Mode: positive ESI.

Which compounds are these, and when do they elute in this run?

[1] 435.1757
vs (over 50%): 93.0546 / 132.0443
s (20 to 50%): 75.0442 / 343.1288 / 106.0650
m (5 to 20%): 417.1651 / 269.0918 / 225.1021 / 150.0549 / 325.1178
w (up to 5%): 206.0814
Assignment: Fragments: 343.1288 C18H19N2O5+, 132.0443 C8H6NO+, 93.0546 C3H9O3+, 75.0442 C3H7O2+. Likely formula C21H26N2O8 ([M+H]+, ion C21H27N2O8+). Class: Benzene and substituted derivatives. Retention time: 5.42 min.
Possible structures for C21H26N2O8 [M+H]+ (probability): O=C(Nc1ccc(Cc2ccc(NC(=O)OCC(O)CO)cc2)cc1)OCC(O)CO (in silico) 0.20; O=C(Nc1ccc(Cc2ccc(NC(=O)OC(CO)CO)cc2)cc1)OC(CO)CO 0.03; none of these 0.77

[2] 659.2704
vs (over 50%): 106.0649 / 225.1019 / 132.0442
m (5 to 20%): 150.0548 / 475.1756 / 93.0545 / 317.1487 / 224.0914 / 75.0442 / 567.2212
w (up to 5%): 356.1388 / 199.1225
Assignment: Peaks explained: 475.1756 C28H27O7+, 225.1019 C14H13N2O+, 150.0548 C8H8NO2+, 132.0442 C8H6NO+, 106.0649 C7H8N+, 93.0545 C3H9O3+. Likely formula C35H38N4O9 ([M+H]+, ion C35H39N4O9+). Class: Benzene and substituted derivatives. Retention time: 7.68 min.
Possible structures for C35H38N4O9 [M+H]+ (probability): O=C(Nc1ccc(Cc2ccc(NC(=O)OCC(O)CO)cc2)cc1)Nc1ccc(Cc2ccc(NC(=O)OCC(O)CO)cc2)cc1 (in silico) 0.20; none of these 0.80

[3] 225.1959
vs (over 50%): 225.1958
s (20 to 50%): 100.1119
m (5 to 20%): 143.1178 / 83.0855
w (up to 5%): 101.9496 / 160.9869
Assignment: [M+H]+ of C13H24N2O: Dicyclohexylurea, O=C(NC1CCCCC1)NC1CCCCC1. Class: Organic carbonic acids and derivatives. Retention time: 8.40 min.
Possible structures for C13H24N2O [M+H]+ (probability): Dicyclohexylurea, O=C(NC1CCCCC1)NC1CCCCC1 0.98; none of these 0.02

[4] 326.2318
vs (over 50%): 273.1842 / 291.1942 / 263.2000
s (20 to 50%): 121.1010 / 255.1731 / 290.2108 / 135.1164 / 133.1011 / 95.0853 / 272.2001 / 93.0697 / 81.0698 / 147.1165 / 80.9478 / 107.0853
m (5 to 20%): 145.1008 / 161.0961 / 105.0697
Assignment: Peaks explained: 291.1942 C18H27O3+, 273.1842 C18H25O2+, 263.2000 C17H27O2+, 121.1010 C9H13+. The ion is C18H32NO4+. Retention time: 7.95 min.

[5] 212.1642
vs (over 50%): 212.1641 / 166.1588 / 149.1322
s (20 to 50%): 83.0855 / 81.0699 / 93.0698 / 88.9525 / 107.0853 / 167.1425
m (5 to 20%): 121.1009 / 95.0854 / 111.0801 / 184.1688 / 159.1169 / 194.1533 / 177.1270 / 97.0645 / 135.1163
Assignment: Peaks explained: 166.1588 C11H20N+, 149.1322 C11H17+, 83.0855 C6H11+. The ion is C12H22NO2+. Retention time: 6.55 min.

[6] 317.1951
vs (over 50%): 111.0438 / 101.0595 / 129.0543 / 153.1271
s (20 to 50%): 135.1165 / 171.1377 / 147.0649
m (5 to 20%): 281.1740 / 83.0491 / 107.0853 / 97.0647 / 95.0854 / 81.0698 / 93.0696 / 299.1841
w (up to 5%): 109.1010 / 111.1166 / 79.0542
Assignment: Main product ions: 153.1271 C10H17O+, 129.0543 C6H9O3+, 111.0438 C6H7O2+, 101.0595 C5H9O2+. Likely formula C16H28O6 ([M+H]+, ion C16H29O6+). Retention time: 8.45 min.

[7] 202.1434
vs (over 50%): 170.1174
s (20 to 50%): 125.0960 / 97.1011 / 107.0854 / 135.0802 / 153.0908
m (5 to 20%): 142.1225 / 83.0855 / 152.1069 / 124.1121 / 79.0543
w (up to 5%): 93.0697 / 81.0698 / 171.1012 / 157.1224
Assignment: The ion is C10H20NO3+. Class: Fatty Acyls. Retention time: 5.53 min.

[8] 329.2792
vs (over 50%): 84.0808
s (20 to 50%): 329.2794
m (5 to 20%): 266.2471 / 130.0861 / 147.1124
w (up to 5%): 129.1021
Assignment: Fragments: 266.2471 C17H32NO+, 130.0861 C6H12NO2+, 84.0808 C5H10N+. C18H36N2O3, seen as [M+H]+. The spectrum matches Lauroyl Lysine, C(CCCCC)CCCCCC(=O)NCCCCC(N)C(=O)O (MSI level 2). The spectrum does not place double bonds or branches. Class: Organic acids and derivatives > Carboxylic acids and derivatives. Retention time: 8.50 min.

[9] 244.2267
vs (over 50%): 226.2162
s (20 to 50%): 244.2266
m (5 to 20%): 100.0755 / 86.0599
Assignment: Main product ions: 226.2162 C14H28NO+, 100.0755 C5H10NO+, 86.0599 C4H8NO+. Likely formula C14H29NO2 ([M+H]+, ion C14H30NO2+). Retention time: 7.54 min.

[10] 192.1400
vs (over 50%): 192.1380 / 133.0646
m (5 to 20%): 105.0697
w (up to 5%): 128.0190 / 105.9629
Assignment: The ion is C12H18NO+. Retention time: 0.64 min.

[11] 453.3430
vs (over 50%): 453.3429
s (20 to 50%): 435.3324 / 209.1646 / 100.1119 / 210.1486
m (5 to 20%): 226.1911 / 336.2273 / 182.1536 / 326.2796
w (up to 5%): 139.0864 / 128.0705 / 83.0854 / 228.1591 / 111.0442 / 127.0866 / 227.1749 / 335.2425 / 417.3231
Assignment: Fragment formulas: 435.3324 C24H43N4O3+, 209.1646 C12H21N2O+. The ion is C24H45N4O4+. Class: Lactams. Retention time: 4.56 min.

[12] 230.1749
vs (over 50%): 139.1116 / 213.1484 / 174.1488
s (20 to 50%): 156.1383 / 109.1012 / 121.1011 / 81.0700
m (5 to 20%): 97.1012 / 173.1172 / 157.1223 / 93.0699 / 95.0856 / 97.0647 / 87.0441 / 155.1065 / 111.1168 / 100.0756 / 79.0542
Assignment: Assigned ions: 213.1484 C12H21O3+, 174.1488 C9H20NO2+, 156.1383 C9H18NO+, 139.1116 C9H15O+. The ion is C12H24NO3+. Retention time: 5.65 min.

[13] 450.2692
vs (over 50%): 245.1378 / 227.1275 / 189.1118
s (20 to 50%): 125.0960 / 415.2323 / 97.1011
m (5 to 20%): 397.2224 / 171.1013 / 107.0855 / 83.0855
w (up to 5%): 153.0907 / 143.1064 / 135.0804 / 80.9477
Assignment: Main product ions: 245.1378 C12H21O5+, 227.1275 C12H19O4+, 189.1118 C9H17O4+. Ion formula probably C21H40NO9+. Retention time: 7.80 min.

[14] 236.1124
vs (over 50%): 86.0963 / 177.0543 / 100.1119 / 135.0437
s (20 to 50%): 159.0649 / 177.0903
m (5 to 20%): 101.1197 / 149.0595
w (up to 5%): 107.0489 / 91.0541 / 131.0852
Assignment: Main product ions: 159.0649 C7H11O4+, 135.0437 C8H7O2+, 107.0489 C7H7O+. The ion is C9H18NO6+. Retention time: 0.62 min.

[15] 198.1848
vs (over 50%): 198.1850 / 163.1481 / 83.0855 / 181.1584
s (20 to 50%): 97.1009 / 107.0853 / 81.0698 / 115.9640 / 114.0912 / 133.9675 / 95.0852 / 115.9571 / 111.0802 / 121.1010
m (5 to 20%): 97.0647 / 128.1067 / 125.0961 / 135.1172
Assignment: Fragments: 181.1584 C12H21O+, 163.1481 C12H19+, 83.0855 C6H11+. The ion is C12H24NO+. Retention time: 7.30 min.

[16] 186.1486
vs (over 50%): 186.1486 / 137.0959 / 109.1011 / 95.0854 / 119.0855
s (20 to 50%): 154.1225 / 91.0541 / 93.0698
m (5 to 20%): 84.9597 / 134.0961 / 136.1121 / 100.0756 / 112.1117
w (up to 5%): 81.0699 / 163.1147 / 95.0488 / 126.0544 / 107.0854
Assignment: Fragment formulas: 154.1225 C9H16NO+, 137.0959 C9H13O+, 119.0855 C9H11+, 109.1011 C8H13+, 95.0854 C7H11+, 91.0541 C7H7+. The ion is C10H20NO2+. Retention time: 5.67 min.

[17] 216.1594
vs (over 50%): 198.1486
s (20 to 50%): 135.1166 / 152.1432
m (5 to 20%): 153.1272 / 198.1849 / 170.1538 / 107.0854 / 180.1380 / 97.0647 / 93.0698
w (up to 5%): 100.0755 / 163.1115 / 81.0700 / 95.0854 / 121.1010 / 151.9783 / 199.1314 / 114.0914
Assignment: Assigned ions: 198.1486 C11H20NO2+, 153.1272 C10H17O+, 152.1432 C10H18N+, 135.1166 C10H15+. Likely formula C11H21NO3 ([M+H]+, ion C11H22NO3+). Retention time: 5.75 min.
Possible structures for C11H21NO3 [M+H]+ (probability): 11-amino-11-oxoundecanoic acid, NC(=O)CCCCCCCCCC(=O)O (in silico) 0.19; 11-amino-2-oxoundecanoic acid, NCCCCCCCCCC(=O)C(=O)O 0.03; none of these 0.78

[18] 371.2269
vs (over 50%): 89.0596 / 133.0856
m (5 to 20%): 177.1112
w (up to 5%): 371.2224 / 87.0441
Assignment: The ion is C16H35O9+. Class: Organooxygen compounds. Retention time: 3.54 min.

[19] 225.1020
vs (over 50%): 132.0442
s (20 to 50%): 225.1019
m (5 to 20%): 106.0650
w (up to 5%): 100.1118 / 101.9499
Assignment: Fragment formulas: 132.0442 C8H6NO+, 106.0650 C7H8N+. The ion is C14H13N2O+. Retention time: 7.02 min.

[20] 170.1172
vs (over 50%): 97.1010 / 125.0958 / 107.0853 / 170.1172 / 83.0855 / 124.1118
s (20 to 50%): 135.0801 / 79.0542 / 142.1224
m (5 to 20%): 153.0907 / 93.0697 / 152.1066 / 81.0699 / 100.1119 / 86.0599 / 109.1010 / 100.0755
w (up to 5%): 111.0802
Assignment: The ion is C9H16NO2+. Retention time: 4.01 min.

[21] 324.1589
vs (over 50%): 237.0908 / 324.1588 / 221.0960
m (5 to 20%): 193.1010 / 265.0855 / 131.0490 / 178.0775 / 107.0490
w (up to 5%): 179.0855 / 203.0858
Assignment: Peaks explained: 237.0908 C16H13O2+, 221.0960 C16H13O+, 193.1010 C15H13+. The ion is C20H22NO3+. Retention time: 4.97 min.

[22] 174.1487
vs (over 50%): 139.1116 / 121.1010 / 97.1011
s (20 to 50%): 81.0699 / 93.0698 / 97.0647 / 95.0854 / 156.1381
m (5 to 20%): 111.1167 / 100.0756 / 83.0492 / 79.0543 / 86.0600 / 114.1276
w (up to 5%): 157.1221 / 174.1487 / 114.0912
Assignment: Main product ions: 139.1116 C9H15O+, 121.1010 C9H13+, 97.1011 C7H13+, 97.0647 C6H9O+, 93.0698 C7H9+, 81.0699 C6H9+. The ion is C9H20NO2+. Class: Fatty Acyls. Retention time: 4.08 min.

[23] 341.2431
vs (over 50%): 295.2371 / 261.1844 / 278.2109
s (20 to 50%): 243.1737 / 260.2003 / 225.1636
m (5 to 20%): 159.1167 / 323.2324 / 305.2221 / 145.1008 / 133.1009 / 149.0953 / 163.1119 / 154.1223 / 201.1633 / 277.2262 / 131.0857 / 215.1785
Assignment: Fragment formulas: 295.2371 C17H31N2O2+, 278.2109 C17H28NO2+, 261.1844 C17H25O2+, 243.1737 C17H23O+. The ion is C18H33N2O4+. Retention time: 6.37 min.

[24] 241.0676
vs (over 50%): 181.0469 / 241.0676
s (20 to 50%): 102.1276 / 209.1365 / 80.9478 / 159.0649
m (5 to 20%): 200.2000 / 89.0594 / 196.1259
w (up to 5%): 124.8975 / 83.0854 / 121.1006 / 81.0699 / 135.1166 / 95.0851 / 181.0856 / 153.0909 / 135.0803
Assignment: Assigned ions: 181.0469 C7H10NaO4+, 159.0649 C7H11O4+, 89.0594 C4H9O2+. Likely formula C9H14O6 ([M+Na]+, ion C9H14NaO6+). Retention time: 0.63 min.
Possible structures for C9H14O6 [M+Na]+ (probability): triacetin, CC(=O)OCC(COC(C)=O)OC(C)=O 0.35; dimethyl 3-acetyloxypentanedioate, COC(=O)CC(CC(=O)OC)OC(C)=O 0.03; none of these 0.62

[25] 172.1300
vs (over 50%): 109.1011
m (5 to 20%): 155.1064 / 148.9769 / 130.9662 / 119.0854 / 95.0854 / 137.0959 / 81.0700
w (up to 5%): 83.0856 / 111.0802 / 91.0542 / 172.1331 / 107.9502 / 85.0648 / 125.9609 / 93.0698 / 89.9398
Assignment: Peaks explained: 155.1064 C9H15O2+, 109.1011 C8H13+. The ion is C9H18NO2+. Retention time: 4.06 min.
